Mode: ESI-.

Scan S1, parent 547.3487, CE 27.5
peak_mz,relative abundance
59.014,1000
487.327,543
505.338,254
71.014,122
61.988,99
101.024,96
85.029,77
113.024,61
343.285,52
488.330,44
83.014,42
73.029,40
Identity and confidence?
Fragment formulas: 487.327 C26H47O8-, 59.014 C2H3O2-. Ion formula C28H51O10-; adduct and structure open. Confidence 0.99.

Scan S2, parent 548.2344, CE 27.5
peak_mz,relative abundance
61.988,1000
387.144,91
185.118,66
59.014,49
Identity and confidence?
Unassigned.

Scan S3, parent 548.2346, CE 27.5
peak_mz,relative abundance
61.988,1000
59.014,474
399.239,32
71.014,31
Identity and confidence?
Tentative composition C24H38NO13-. Confidence 0.57.

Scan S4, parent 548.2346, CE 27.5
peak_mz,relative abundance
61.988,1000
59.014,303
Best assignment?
Tentative composition C24H38NO13-. Confidence 0.57.

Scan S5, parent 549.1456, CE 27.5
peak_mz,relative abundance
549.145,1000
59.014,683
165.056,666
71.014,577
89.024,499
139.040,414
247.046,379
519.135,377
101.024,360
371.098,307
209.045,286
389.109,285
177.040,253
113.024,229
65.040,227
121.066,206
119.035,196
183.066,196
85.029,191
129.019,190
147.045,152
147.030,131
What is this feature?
Assigned ions: 165.056 C9H9O3-, 71.014 C3H3O2-, 59.014 C2H3O2-. Tentative composition C22H29O16-. Confidence 0.86.

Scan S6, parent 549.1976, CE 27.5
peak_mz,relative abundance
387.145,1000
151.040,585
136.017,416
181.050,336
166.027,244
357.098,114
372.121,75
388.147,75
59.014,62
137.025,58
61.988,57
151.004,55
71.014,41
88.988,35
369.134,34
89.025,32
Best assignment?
Assigned ions: 387.145 C21H23O7-, 181.050 C9H9O4-, 151.040 C8H7O3-, 137.025 C7H5O3-. Level 3: related to the [M-H]- ion of Symplocosin, COc1cc(C2OCC3C(c4ccc(OC5OC(CO)C(O)C(O)C5O)c(OC)c4)OCC23)ccc1O, with +CH2O (+30.0106 Da). Likely C27H34O12, observed as [M-H]-. Treat the relationship as a lead only. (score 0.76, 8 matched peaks).

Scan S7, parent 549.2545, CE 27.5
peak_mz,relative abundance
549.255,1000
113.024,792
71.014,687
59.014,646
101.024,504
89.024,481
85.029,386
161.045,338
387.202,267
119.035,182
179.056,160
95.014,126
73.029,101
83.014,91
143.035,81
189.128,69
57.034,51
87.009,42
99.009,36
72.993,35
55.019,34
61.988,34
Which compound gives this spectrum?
Fragments: 113.024 C5H5O3-, 101.024 C4H5O3-, 89.024 C3H5O3-, 85.029 C4H5O2-, 71.014 C3H3O2-, 59.014 C2H3O2-. Ion formula C25H41O13-; adduct and structure open. Confidence 1.00.

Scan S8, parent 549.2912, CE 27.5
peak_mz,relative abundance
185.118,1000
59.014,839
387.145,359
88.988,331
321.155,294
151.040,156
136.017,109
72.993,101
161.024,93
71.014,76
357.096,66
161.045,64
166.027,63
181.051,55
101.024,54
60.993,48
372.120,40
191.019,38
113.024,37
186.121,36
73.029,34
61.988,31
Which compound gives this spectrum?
Fragment formulas: 185.118 C10H17O3-, 151.040 C8H7O3-, 88.988 C2HO4-, 59.014 C2H3O2-. Ion formula C26H45O12-; adduct and structure open. Confidence 0.96.

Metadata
Study organism: Forsythia viridissima
MS platform: Q Exactive
Dataset: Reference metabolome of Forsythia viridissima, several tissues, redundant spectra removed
